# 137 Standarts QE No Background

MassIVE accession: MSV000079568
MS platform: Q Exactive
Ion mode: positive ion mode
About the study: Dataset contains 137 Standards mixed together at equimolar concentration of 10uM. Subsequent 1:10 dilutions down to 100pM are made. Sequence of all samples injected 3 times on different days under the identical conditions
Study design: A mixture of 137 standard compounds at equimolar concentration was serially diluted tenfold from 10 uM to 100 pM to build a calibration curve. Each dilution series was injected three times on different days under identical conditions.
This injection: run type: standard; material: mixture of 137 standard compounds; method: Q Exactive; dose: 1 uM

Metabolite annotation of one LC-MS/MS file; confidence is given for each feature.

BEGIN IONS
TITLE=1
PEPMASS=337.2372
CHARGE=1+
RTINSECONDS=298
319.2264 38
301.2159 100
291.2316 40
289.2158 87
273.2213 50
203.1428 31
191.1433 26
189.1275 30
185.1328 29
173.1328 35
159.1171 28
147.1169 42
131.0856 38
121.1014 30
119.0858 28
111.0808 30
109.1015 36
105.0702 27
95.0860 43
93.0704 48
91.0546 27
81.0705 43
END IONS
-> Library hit: alprostadil; C20H34O5; [M+H-H2O]+; CCCCCC(O)C=CC1C(O)CC(=O)C1CCCCCCC(=O)O. Stereochemistry is not determined. Class: Lipids and lipid-like molecules / Fatty Acyls.
Assigned peaks: 81.0705 C6H9+; 91.0546 C7H7+; 93.0704 C7H9+; 95.0860 C7H11+; 105.0702 C8H9+; 109.1015 C8H13+; 111.0808 C7H11O+; 119.0858 C9H11+; 121.1014 C9H13+; 131.0856 C10H11+; 147.1169 C11H15+; 159.1171 C12H15+; 173.1328 C13H17+; 185.1328 C14H17+; 189.1275 C13H17O+; 191.1433 C13H19O+; 203.1428 C14H19O+; 273.2213 C19H29O+ loss of CH2O2 + H2O; 289.2158 C19H29O2+ loss of CH4O2; 291.2316 C19H31O2+ loss of CH2O2; 301.2159 C20H29O2+ loss of 2 H2O; 319.2264 C20H31O3+ loss of H2O

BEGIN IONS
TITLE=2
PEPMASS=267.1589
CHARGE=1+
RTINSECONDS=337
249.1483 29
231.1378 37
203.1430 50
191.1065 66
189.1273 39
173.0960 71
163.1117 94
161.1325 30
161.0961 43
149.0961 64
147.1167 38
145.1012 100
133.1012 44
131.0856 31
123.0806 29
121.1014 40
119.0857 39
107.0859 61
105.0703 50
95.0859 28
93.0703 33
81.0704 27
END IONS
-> [M+H-H2O]+ of Dihydroartemisinin (C15H24O5); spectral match. CC1CCC2C(C)C(O)OC3OC4(C)CCC1C32OO4 Regioisomers cannot be ruled out by MS2.
Assigned peaks: 81.0704 C6H9+; 93.0703 C7H9+; 95.0859 C7H11+; 105.0703 C8H9+; 107.0859 C8H11+; 119.0857 C9H11+; 121.1014 C9H13+; 123.0806 C8H11O+; 131.0856 C10H11+; 133.1012 C10H13+; 145.1012 C11H13+; 147.1167 C11H15+; 149.0961 C10H13O+; 161.0961 C11H13O+; 161.1325 C12H17+; 163.1117 C11H15O+; 173.0960 C12H13O+ loss of C3H10O3; 189.1273 C13H17O+ loss of C2H6O3; 191.1065 C12H15O2+ loss of C3H8O2; 203.1430 C14H19O+ loss of CH2O2 + H2O; 231.1378 C15H19O2+ loss of 2 H2O; 249.1483 C15H21O3+ loss of H2O

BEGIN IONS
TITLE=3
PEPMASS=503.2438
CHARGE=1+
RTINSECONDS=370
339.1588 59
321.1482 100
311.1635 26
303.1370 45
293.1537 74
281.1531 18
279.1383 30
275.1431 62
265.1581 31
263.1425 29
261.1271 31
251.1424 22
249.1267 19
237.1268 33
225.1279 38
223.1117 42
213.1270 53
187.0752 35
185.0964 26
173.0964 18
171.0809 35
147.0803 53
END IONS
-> [M+H]+ of amcinonide (C28H35FO7); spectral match. CC(=O)OCC(=O)C12OC3(CCCC3)OC1CC1C3CC=C4CC(=O)C=CC4(C)C3(F)C(O)CC12C The spectrum does not separate it from CC(=O)OCC(=O)C12OC3(CCCC3)OC1CC1C3CCC4=CC(=O)C=CC4(C)C3(F)C(O)CC12C.
Assigned peaks: 147.0803 C10H11O+; 187.0752 C12H11O2+; 213.1270 C15H17O+; 223.1117 C16H15O+; 237.1268 C17H17O+; 249.1267 C18H17O+; 251.1424 C18H19O+; 261.1271 C19H17O+; 263.1425 C19H19O+; 265.1581 C19H21O+; 275.1431 C20H19O+; 279.1383 C19H19O2+; 281.1531 C19H21O2+; 293.1537 C20H21O2+; 311.1635 C20H23O3+; 321.1482 C21H21O3+; 339.1588 C21H23O4+

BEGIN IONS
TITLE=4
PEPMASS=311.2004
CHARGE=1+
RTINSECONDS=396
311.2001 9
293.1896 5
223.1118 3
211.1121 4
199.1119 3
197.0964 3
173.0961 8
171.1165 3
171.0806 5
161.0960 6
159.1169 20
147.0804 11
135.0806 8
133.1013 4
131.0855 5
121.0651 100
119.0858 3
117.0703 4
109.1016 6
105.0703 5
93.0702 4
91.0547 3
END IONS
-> Level 2: 17alpha-Ethinylestradiol-3-methylether | C21H26O2 | [M+H]+ | C#CC1(O)CCC2C3CCc4cc(OC)ccc4C3CCC21C.
Assigned peaks: 91.0547 C7H7+ benzyl/tropylium; 93.0702 C7H9+; 105.0703 C8H9+; 109.1016 C8H13+; 117.0703 C9H9+; 119.0858 C9H11+; 121.0651 C8H9O+; 131.0855 C10H11+; 133.1013 C10H13+; 135.0806 C9H11O+; 147.0804 C10H11O+; 159.1169 C12H15+; 161.0960 C11H13O+; 171.0806 C12H11O+; 171.1165 C13H15+; 173.0961 C12H13O+; 197.0964 C14H13O+; 199.1119 C14H15O+; 211.1121 C15H15O+; 223.1118 C16H15O+ loss of C5H12O; 293.1896 C21H25O+ loss of H2O; 311.2001 precursor

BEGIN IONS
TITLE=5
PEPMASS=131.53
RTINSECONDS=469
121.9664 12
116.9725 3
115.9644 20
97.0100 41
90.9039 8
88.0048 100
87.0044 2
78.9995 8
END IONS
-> Not annotated.

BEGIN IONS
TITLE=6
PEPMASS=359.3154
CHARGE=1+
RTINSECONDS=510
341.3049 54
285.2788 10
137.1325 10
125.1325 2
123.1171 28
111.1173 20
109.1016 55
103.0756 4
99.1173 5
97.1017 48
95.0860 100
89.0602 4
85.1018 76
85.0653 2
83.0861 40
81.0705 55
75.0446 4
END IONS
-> Tentative: MG 18:0 (C21H42O4, [M+H]+). Belongs to monoacylglycerol.
Assigned peaks: 75.0446 C3H7O2+; 81.0705 C6H9+; 83.0861 C6H11+; 85.0653 C5H9O+; 85.1018 C6H13+; 95.0860 C7H11+; 97.1017 C7H13+; 99.1173 C7H15+; 103.0756 C5H11O2+; 109.1016 C8H13+; 111.1173 C8H15+; 123.1171 C9H15+; 125.1325 C9H17+; 137.1325 C10H17+; 285.2788 C18H37O2+ loss of C3H6O2; 341.3049 C21H41O3+ loss of H2O

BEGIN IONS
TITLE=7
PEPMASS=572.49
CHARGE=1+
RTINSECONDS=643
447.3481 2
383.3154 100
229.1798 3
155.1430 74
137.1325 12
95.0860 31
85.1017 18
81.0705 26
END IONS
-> Level 3: TG 30:0 | C33H62O6 | [M+NH4]+.
Assigned peaks: 81.0705 C6H9+; 85.1017 C6H13+; 95.0860 C7H11+; 137.1325 C10H17+; 155.1430 C10H19O+; 383.3154 C23H43O4+
